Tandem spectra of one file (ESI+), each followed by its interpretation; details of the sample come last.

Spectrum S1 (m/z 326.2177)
strong (>30%): 115.0754 [C6H11O2+]
medium (5-30%): 87.0442 [C4H7O2+] 89.0598 [C4H9O2+] 133.0860 [C6H13O3+] 149.1173 [C7H17O3+] 159.1018 [C8H15O3+]
weak (<5%): 85.0286 99.0441 101.0597 111.0443 117.0547 117.0911 131.0703 131.1066 177.1125 195.1221 220.0966 228.1587 234.1132 239.1486 245.1180 248.0910 262.1099 263.1276 273.1124 280.1195 290.1042 290.1401 291.1234 294.0981 294.1348 308.1138 308.1500 308.1855 309.1366 309.1930
-> Ion C14H32NO7+, likely [M+NH4]+ of C14H28O7; structure open. Retention 243 s.

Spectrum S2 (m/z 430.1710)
strong (>30%): 89.0597 [C4H9O2+] 99.0441 [C5H7O2+] 133.0860 [C6H13O3+] 303.1226 [C17H19O5+] 331.1171 [C18H19O6+] 335.1122 [C17H19O7+] 349.1282 [C18H21O7+] 359.1126 [C19H19O7+] 367.1399 [C18H23O8+] 377.1208 395.1328 [C19H23O9+]
medium (5-30%): 83.0492 [C5H7O+] 87.0442 [C4H7O2+] 173.0963 [C12H13O+] 199.1121 [C14H15O+] 215.1065 [C14H15O2+] 227.1084 257.1181 [C16H17O3+] 261.1121 [C15H17O4+] 271.0966 [C16H15O4+] 273.1121 [C16H17O4+] 275.0914 285.1122 [C17H17O4+] 289.1070 [C16H17O5+] 299.0914 [C17H15O5+] 307.1177 [C16H19O6+] 313.1070 [C18H17O5+] 317.1018 [C17H17O6+] 321.1326 [C17H21O6+] 331.1546 353.1242 [C17H21O8+] 363.1066 [C18H19O8+] 377.1609 385.2425 395.1726 413.1465
-> Ion C19H28NO10+, likely [M+NH4]+ of C19H24O10; structure open. Retention 241 s.

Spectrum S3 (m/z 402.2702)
strong (>30%): 89.0598 [C4H9O2+] 133.0859 [C6H13O3+]
medium (5-30%): 87.0442 [C4H7O2+] 147.1016 [C7H15O3+] 177.1122 [C8H17O4+] 283.1752 [C12H27O7+] 385.2433 [C17H37O9+]
weak (<5%): 103.0754 107.0704 131.0703 175.0968 191.1276 195.1226 221.1383 235.1542 239.1489 [C10H23O6+] 303.1228 321.1334 327.2013 349.1284 367.1014 367.1391
-> Ion C17H40NO9+, likely [M+NH4]+ of C17H36O9; structure open. Class: Organooxygen compounds. Retention 242 s.

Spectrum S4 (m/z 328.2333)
strong (>30%): 89.0598 [C4H9O2+] 133.0859 [C6H13O3+]
medium (5-30%): 87.0442 [C4H7O2+] 103.0754 [C5H11O2+] 147.1016 [C7H15O3+] 177.1122 [C8H17O4+] 191.1280 293.1029 311.2062 [C14H31O7+]
weak (<5%): 107.0703 115.0753 131.0703 151.0966 161.0963 161.1171 205.0855 205.1438 209.1386 219.1015 233.0809 235.1538 [C11H23O5+] 247.0959 247.1354 250.1088 264.1246 265.1079 275.0923 275.1283 278.1032 282.1339 292.1202 293.1391 296.1142 310.1299 311.1133 311.1501
-> Ion C14H34NO7+, likely [M+NH4]+ of C14H30O7; structure open. Retention 243 s.
Candidates for C14H30O7 [M+NH4]+, with the chance of each: OCCCOCCOCCOCCOCCOCCCO (0.10); OCCCOCCCOCCOCCOCCOCCO (in silico) (0.05); CC(O)COC(C)COCCOCCOCCOCCO (in silico) (0.04); none of these (0.81)

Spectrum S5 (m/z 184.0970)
strong (>30%): 124.0758 [C7H10NO+] 184.0969 [C9H14NO3+ (precursor)]
medium (5-30%): 110.0602 [C6H8NO+] 138.0913 [C8H12NO+] 166.0861 [C9H12NO2+] 166.1228
weak (<5%): 79.0544 81.0700 83.0493 93.0702 95.0857 96.0445 96.0809 110.0964 121.0648 122.0965 123.0806 139.0756 148.1118 149.0595 152.0705 156.1013
-> Ion formula C9H14NO3+; adduct and structure open. Retention 244 s.

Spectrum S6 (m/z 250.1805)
strong (>30%): 86.0966 [C5H12N+] 165.0911 [C10H13O2+] 250.1800 [C15H24NO2+ (precursor)]
medium (5-30%): 91.0543 [C7H7+] 115.0754 [C6H11O2+] 135.0804 [C9H11O+] 158.1177 [C8H16NO2+] 232.1330
weak (<5%): 83.0491 84.0807 93.0699 99.0441 101.0597 105.0700 107.0856 117.0545 137.0963 155.0704 158.0596 159.0639 162.0915 164.1072 172.0760 176.1068 190.0858 190.1214 204.1023 204.1383 218.0811 218.1179 218.1530 222.1491 232.0972 232.1525 232.1709
-> Ion formula C15H24NO2+; adduct and structure open. Retention 248 s.

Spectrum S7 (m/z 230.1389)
strong (>30%): 109.0649 [C7H9O+] 137.0597 [C8H9O2+] 180.1019 [C10H14NO2+] 198.1125 [C10H16NO3+]
medium (5-30%): 81.0701 [C6H9+] 93.0699 [C7H9+] 112.0393 [C5H6NO2+] 152.1069 [C9H14NO+] 153.0910 [C9H13O2+] 170.1175 [C9H16NO2+] 212.1275 [C11H18NO3+] 213.1122 [C11H17O4+] 230.1386 [C11H20NO4+ (precursor)]
weak (<5%): 79.0544 83.0858 86.0602 88.0395 91.0543 95.0491 98.0602 99.0441 107.0854 111.0443 119.0491 125.0598 127.0753 130.1225 135.0805 136.0757 155.0699 162.0908 167.1064 169.0862 181.0860 [C10H13O3+] 195.1014 212.1646
-> Ion C11H20NO4+, likely [M+H]+ of C11H19NO4; structure open. Retention 244 s.

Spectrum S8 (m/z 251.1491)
strong (>30%): 101.0597 [C5H9O2+] 233.1650
medium (5-30%): 86.0965 87.0997 89.0598 [C4H9O2+] 113.0597 [C6H9O2+] 117.0546 [C5H9O3+] 133.0859 [C6H13O3+] 165.0910 [C10H13O2+] 166.0945 205.1699 219.1230 [C10H19O5+] 234.1126
weak (<5%): 87.0442 99.0803 103.0389 117.0910 119.0856 131.0855 135.0803 136.0839 145.1013 149.0959 159.0809 159.1167 163.0762 177.0908 178.1225 191.0670 191.1056 193.0837 205.0845 205.1207 206.1176 233.1170 233.1283
-> Ion C11H23O6+, likely [M+H]+ of C11H22O6; structure open. Retention 246 s.

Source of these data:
Source given for the study: environmental samples
MS platform: Q Exactive
Preparation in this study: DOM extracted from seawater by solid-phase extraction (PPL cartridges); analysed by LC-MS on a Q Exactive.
This injection: extract: solid-phase extraction (PPL); setting: coral reef; method: Q Exactive LC-MS; material: coral reef seawater dissolved organic matter
Title: DOM - Curacao Coral Reef
Keywords: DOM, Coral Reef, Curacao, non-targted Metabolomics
